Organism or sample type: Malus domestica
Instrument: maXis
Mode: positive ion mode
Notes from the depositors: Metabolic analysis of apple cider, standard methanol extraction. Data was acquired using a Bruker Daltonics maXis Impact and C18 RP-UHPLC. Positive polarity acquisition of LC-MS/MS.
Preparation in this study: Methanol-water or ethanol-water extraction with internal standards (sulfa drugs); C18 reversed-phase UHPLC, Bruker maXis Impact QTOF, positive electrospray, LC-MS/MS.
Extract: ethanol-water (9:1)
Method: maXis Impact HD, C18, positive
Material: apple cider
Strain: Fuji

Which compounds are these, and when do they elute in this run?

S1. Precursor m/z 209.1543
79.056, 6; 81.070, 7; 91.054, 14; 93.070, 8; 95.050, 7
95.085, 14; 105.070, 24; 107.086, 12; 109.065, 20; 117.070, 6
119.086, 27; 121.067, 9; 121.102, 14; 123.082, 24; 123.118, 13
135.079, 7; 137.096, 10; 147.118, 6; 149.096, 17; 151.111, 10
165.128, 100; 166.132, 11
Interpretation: Composition C13H21O2+; not identified further. tR 4.0 min.
Peak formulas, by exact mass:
  m/z 81.070 C6H9+
  m/z 91.054 C7H7+
  m/z 93.070 C7H9+
  m/z 95.050 C6H7O+
  m/z 95.085 C7H11+
  m/z 105.070 C8H9+
  m/z 107.086 C8H11+
  m/z 109.065 C7H9O+
  m/z 119.086 C9H11+
  m/z 121.102 C9H13+
  m/z 123.082 C8H11O+
  m/z 123.118 C9H15+
  m/z 137.096 C9H13O+
  m/z 147.118 C11H15+
  m/z 149.096 C10H13O+
  m/z 165.128 C11H17O+

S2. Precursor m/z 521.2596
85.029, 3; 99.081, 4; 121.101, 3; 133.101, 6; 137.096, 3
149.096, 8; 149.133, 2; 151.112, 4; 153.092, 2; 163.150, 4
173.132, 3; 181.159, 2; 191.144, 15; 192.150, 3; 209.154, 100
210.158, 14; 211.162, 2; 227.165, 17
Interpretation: Composition C24H41O12+; not identified further. tR 3.1 min.
Peak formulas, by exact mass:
  m/z 99.081 C6H11O+
  m/z 133.101 C10H13+
  m/z 149.096 C10H13O+
  m/z 191.144 C13H19O+
  m/z 209.154 C13H21O2+
  m/z 227.165 C13H23O3+

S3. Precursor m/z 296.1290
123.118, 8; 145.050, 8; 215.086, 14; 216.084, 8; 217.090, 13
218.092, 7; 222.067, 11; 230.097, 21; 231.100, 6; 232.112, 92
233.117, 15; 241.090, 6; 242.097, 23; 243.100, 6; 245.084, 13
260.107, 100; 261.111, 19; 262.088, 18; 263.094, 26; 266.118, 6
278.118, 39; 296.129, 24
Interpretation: Likely formula C18H17NO3 ([M+H]+, ion C18H18NO3+). tR 3.2 min.
Peak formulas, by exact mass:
  m/z 215.086 C17H11+
  m/z 222.067 C15H10O2+•
  m/z 230.097 C17H12N+
  m/z 232.112 C17H14N+
  m/z 242.097 C18H12N+
  m/z 245.084 C17H11NO+•
  m/z 260.107 C18H14NO+
  m/z 262.088 C17H12NO2+
  m/z 263.094 C17H13NO2+•
  m/z 266.118 C17H16NO2+
  m/z 278.118 C18H16NO2+
  m/z 296.129 C18H18NO3+ precursor

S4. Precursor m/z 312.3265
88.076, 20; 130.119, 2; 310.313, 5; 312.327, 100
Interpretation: Likely formula C20H41NO ([M+H]+, ion C20H42NO+). tR 8.9 min.
Peak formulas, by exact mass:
  m/z 88.076 C4H10NO+
  m/z 312.327 C20H42NO+ precursor

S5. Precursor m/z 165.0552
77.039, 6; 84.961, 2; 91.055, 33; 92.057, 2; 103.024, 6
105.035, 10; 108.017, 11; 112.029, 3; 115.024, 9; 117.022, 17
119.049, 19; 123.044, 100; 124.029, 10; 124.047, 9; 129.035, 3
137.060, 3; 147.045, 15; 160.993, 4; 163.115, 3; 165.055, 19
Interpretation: Composition C9H9O3+; not identified further. tR 3.8 min.
Peak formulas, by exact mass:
  m/z 77.039 C6H5+
  m/z 91.055 C7H7+
  m/z 105.035 C7H5O+
  m/z 119.049 C8H7O+
  m/z 123.044 C7H7O2+
  m/z 147.045 C9H7O2+
  m/z 165.055 C9H9O3+ precursor

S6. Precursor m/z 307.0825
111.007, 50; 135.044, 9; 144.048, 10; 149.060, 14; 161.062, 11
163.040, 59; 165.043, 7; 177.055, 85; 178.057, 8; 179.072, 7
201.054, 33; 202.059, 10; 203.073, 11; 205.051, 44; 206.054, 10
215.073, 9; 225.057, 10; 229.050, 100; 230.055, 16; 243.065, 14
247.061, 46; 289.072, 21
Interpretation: Likely formula C15H14O7 ([M+H]+, ion C15H15O7+). tR 0.5 min.
Peak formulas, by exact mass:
  m/z 111.007 C5H3O3+
  m/z 135.044 C8H7O2+
  m/z 149.060 C9H9O2+
  m/z 163.040 C9H7O3+
  m/z 177.055 C10H9O3+
  m/z 201.054 C12H9O3+
  m/z 205.051 C11H9O4+
  m/z 229.050 C13H9O4+
  m/z 243.065 C14H11O4+
  m/z 247.061 C13H11O5+
  m/z 289.072 C15H13O6+

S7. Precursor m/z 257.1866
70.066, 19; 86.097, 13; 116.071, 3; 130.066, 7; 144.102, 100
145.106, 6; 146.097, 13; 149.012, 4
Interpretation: Likely formula C13H24N2O3 ([M+H]+, ion C13H25N2O3+). Class: Carboxylic acids and derivatives. tR 3.1 min.
Peak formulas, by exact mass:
  m/z 70.066 C4H8N+
  m/z 86.097 C5H12N+
  m/z 130.066 C9H8N+
  m/z 144.102 C7H14NO2+
  m/z 146.097 C10H12N+
Structure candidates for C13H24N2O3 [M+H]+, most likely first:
  CCOC(=O)C1CCCN1C(=O)C(N)C(C)CC (0.08)
  CCOC(=O)C1CCCN1C(=O)C(N)CC(C)C (in silico) (0.07)
  none of these (0.85)

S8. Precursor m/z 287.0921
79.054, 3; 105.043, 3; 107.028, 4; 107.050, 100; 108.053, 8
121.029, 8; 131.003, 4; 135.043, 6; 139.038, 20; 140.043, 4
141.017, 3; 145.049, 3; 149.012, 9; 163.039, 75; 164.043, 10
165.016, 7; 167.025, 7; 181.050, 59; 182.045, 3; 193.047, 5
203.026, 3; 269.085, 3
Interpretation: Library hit: Sakuranetin; C16H14O5; [M+H]+; COc1cc(O)c2c(c1)OC(c1ccc(O)cc1)CC2=O. Compound class: Flavonoids. tR 4.6 min.
Peak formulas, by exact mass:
  m/z 79.054 C6H7+
  m/z 107.050 C7H7O+
  m/z 121.029 C7H5O2+
  m/z 163.039 C9H7O3+
  m/z 181.050 C9H9O4+

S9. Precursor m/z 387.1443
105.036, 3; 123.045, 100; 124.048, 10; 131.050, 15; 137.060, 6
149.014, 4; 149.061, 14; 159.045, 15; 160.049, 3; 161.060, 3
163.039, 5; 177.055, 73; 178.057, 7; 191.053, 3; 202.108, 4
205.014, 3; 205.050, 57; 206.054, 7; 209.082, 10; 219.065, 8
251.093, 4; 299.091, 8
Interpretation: Composition C21H23O7+; not identified further. tR 5.2 min.
Peak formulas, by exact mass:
  m/z 123.045 C7H7O2+
  m/z 131.050 C9H7O+
  m/z 137.060 C8H9O2+
  m/z 159.045 C10H7O2+
  m/z 163.039 C9H7O3+
  m/z 177.055 C10H9O3+
  m/z 205.050 C11H9O4+
  m/z 209.082 C11H13O4+
  m/z 219.065 C12H11O4+
  m/z 251.093 C13H15O5+
  m/z 299.091 C17H15O5+

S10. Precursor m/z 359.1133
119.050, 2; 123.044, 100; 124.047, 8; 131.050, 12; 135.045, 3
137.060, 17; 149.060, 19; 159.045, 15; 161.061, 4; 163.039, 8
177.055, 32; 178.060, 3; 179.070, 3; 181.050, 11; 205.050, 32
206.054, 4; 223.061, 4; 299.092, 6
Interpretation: Composition C19H19O7+; not identified further. tR 4.2 min.
Peak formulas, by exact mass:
  m/z 123.044 C7H7O2+
  m/z 131.050 C9H7O+
  m/z 137.060 C8H9O2+
  m/z 149.060 C9H9O2+
  m/z 159.045 C10H7O2+
  m/z 161.061 C10H9O2+
  m/z 163.039 C9H7O3+
  m/z 177.055 C10H9O3+
  m/z 181.050 C9H9O4+
  m/z 205.050 C11H9O4+
  m/z 223.061 C11H11O5+
  m/z 299.092 C17H15O5+

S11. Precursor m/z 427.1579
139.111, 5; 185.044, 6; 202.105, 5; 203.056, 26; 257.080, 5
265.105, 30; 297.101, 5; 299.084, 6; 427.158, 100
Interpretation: Likely formula C18H28O10 ([M+Na]+, ion C18H28NaO10+). tR 3.2 min.
Peak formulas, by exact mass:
  m/z 185.044 C8H9O5+
  m/z 203.056 C8H11O6+
  m/z 265.105 C12H18NaO5+
  m/z 427.158 C18H28NaO10+ precursor
Structure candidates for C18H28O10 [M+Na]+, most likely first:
  CC(=CC=CCC(C)C(CC(=O)O)OC1OC(CO)C(O)C(O)C1O)C(=O)O (0.09)
  COc1cc(C(O)C(C)OC2OC(CO)C(O)C(O)C2O)cc(OC)c1OC (0.04)
  none of these (0.87)

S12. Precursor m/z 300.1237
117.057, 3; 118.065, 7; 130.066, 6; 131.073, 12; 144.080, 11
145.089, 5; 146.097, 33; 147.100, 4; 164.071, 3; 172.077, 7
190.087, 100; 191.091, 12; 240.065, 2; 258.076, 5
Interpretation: Likely formula C17H17NO4 ([M+H]+, ion C17H18NO4+). tR 4.2 min.
Peak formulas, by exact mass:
  m/z 118.065 C8H8N+
  m/z 130.066 C9H8N+
  m/z 131.073 C9H9N+•
  m/z 144.080 C10H10N+
  m/z 146.097 C10H12N+
  m/z 172.077 C11H10NO+
  m/z 190.087 C11H12NO2+
  m/z 258.076 C14H12NO4+

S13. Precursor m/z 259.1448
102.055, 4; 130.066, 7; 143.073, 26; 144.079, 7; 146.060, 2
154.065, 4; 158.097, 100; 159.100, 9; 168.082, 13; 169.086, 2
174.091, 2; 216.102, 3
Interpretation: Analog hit: methyl (1R,3S)-1-methyl-2,3,4,9-tetrahydro-1H-pyrido[3,4-b]indole-3-carboxylate | COC(=O)C1Cc2c([nH]c3ccccc23)C(C)N1 | [M+H]+ | delta +14.0157 | +CH2. Likely C15H18N2O2, observed as [M+H]+. Suggests one more CH2 (methylated form or homolog). The formula is firmer than the structure. tR 3.5 min.
Peak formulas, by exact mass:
  m/z 102.055 C4H8NO2+
  m/z 130.066 C9H8N+
  m/z 143.073 C10H9N+•
  m/z 154.065 C11H8N+
  m/z 158.097 C11H12N+
  m/z 168.082 C12H10N+
  m/z 174.091 C11H12NO+
  m/z 216.102 C13H14NO2+

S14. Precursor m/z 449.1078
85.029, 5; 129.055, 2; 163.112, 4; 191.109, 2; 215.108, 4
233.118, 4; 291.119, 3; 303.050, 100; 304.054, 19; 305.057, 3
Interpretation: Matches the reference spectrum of quercitrin. Formula C21H20O11, ion [M+H]+, structure CC1OC(Oc2c(-c3ccc(O)c(O)c3)oc3cc(O)cc(O)c3c2=O)C(O)C(O)C1O. No standard was run, so an isomer is possible. tR 3.5 min.
Peak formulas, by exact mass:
  m/z 85.029 C4H5O2+
  m/z 129.055 C6H9O3+
  m/z 303.050 C15H11O7+
